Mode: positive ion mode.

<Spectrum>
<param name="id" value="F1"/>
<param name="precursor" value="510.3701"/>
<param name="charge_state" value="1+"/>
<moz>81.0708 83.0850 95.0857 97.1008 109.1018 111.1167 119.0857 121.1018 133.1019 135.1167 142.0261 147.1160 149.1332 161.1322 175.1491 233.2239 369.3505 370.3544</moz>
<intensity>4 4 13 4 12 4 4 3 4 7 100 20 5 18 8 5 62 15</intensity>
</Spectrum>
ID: Level 2: C29H52NO4P | [M+H]+ | C12=CCC3C(CCC4(C)C(C(C)CCCC(C)C)CCC34)C1(C)CCC(OP(=O)(O)OCCN)C2 No standard was run, so an isomer is possible. tR 6.3 min.
Peak assignments: 369.3505: C27H45+; 175.1491: C13H19+; 161.1322: C12H17+; 149.1332: C11H17+; 147.1160: C11H15+; 142.0261: C2H9NO4P+; 135.1167: C10H15+; 133.1019: C10H13+; 121.1018: C9H13+; 119.0857: C9H11+; 111.1167: C8H15+; 109.1018: C8H13+; 97.1008: C7H13+; 95.0857: C7H11+; 83.0850: C6H11+; 81.0708: C6H9+

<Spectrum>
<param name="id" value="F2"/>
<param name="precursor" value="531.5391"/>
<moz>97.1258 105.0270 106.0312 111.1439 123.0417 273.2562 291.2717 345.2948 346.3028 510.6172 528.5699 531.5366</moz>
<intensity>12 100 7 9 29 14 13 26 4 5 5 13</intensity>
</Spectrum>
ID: No confident match or formula. tR 8.2 min.

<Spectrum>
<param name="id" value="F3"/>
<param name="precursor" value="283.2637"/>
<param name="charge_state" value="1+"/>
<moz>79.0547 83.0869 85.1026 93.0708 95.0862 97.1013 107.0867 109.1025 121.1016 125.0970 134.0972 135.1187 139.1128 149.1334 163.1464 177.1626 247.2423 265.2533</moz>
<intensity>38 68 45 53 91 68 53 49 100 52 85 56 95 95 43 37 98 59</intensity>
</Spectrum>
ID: Composition C18H35O2+; not identified further. Confidence 1.00. tR 6.7 min.
Peak assignments: 265.2533: C18H33O+; 247.2423: C18H31+; 149.1334: C11H17+; 139.1128: C9H15O+; 125.0970: C8H13O+; 121.1016: C9H13+; 107.0867: C8H11+; 97.1013: C7H13+; 95.0862: C7H11+; 93.0708: C7H9+; 79.0547: C6H7+

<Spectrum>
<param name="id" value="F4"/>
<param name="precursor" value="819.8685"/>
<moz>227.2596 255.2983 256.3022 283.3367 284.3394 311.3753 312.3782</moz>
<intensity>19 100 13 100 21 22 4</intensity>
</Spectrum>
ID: Unknown. tR 9.2 min.

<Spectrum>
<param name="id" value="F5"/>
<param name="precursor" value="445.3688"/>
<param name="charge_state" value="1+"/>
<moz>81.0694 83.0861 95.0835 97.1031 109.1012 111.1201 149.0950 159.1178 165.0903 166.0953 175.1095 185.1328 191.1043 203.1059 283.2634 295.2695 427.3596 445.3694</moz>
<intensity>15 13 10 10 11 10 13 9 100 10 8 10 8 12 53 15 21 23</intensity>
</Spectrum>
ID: Ion formula probably C29H49O3+. Confidence 0.83. tR 6.3 min.
Peak assignments: 445.3694: C29H49O3+ precursor; 427.3596: C29H47O2+; 283.2634: C18H35O2+; 203.1059: C13H15O2+; 185.1328: C14H17+; 165.0903: C10H13O2+; 159.1178: C12H15+; 149.0950: C10H13O+; 109.1012: C8H13+; 83.0861: C6H11+; 81.0694: C6H9+

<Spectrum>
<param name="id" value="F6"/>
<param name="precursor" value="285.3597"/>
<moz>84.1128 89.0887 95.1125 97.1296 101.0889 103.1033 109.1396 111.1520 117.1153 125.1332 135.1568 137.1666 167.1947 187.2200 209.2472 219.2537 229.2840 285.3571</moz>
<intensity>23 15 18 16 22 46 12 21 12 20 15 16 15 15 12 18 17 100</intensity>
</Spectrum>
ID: Unknown. tR 7.3 min.

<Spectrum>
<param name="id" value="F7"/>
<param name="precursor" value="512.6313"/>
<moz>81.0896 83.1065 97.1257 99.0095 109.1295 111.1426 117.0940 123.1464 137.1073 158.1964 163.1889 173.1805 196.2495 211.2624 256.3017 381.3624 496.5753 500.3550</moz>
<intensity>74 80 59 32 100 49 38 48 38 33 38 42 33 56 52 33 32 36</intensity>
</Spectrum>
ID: Unassigned. tR 8.5 min.

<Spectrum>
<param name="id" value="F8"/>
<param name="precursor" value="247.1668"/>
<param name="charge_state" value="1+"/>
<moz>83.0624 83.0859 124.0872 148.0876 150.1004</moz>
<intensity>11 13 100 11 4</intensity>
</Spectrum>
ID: Composition C12H19N6+; not identified further. Confidence 0.99. tR 10.1 min.
Peak assignments: 148.0876: C8H10N3+; 124.0872: C6H10N3+; 83.0859: C6H11+

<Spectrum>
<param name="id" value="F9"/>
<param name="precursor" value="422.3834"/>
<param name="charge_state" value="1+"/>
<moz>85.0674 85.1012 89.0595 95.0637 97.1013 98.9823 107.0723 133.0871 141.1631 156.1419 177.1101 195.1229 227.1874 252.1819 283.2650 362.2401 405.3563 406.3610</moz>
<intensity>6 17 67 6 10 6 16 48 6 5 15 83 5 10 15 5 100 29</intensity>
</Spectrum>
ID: Composition C23H52NO5+; not identified further. This ion alone may not settle the call. Confidence 0.94. tR 6.3 min.
Peak assignments: 405.3563: C23H49O5+; 252.1819: C11H26NO5+; 195.1229: C8H19O5+; 141.1631: C10H21+; 97.1013: C7H13+; 85.1012: C6H13+

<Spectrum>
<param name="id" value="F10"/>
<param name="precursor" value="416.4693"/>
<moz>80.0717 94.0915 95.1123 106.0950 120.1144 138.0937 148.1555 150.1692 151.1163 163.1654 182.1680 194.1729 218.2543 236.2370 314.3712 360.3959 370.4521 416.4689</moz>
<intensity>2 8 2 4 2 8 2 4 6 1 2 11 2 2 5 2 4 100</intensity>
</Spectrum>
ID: No annotation. tR 7.6 min.

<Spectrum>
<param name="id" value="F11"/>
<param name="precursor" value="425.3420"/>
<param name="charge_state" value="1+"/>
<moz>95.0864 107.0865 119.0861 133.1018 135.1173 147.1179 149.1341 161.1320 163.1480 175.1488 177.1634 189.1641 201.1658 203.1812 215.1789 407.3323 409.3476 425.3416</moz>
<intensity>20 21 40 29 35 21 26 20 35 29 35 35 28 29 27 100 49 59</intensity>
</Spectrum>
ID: Composition C29H45O2+; not identified further. Confidence 1.00. tR 6.6 min.
Peak assignments: 425.3416: C29H45O2+ precursor; 407.3323: C29H43O+; 215.1789: C16H23+; 189.1641: C14H21+; 177.1634: C13H21+; 175.1488: C13H19+; 163.1480: C12H19+; 161.1320: C12H17+; 147.1179: C11H15+; 135.1173: C10H15+; 133.1018: C10H13+; 119.0861: C9H11+; 107.0865: C8H11+; 95.0864: C7H11+

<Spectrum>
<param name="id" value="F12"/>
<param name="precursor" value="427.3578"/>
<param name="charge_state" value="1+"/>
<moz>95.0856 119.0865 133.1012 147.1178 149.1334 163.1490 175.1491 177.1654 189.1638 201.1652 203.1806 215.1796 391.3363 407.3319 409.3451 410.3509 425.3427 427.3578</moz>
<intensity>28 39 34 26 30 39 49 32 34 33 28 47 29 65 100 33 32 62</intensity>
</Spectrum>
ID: Ion C29H47O2+, likely [M+H]+ of C29H46O2; structure open. Confidence 0.74. tR 6.7 min.
Peak assignments: 427.3578: C29H47O2+ precursor; 409.3451: C29H45O+; 391.3363: C29H43+; 215.1796: C16H23+; 203.1806: C15H23+; 201.1652: C15H21+; 189.1638: C14H21+; 175.1491: C13H19+; 163.1490: C12H19+; 149.1334: C11H17+; 147.1178: C11H15+; 133.1012: C10H13+; 119.0865: C9H11+; 95.0856: C7H11+

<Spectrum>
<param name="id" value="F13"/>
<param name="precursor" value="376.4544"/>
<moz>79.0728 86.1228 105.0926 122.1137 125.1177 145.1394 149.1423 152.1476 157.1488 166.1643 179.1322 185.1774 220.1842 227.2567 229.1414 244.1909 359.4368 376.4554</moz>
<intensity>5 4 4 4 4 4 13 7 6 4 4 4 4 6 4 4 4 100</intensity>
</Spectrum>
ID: Unknown. tR 8.0 min.

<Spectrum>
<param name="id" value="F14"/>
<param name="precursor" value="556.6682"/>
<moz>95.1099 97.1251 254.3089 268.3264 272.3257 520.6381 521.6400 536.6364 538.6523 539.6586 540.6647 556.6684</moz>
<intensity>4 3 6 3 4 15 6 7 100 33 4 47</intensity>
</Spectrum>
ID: Unknown. tR 8.5 min.

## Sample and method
Source: Homo sapiens
MS platform: maXis
Preparation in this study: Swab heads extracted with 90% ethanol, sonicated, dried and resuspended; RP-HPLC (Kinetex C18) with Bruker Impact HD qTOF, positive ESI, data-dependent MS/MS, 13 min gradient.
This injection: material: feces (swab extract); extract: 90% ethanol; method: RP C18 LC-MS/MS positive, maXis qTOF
Project: AMG 500 antibiotics 09222016
Keywords: Fecal, American Gut, antibiotic
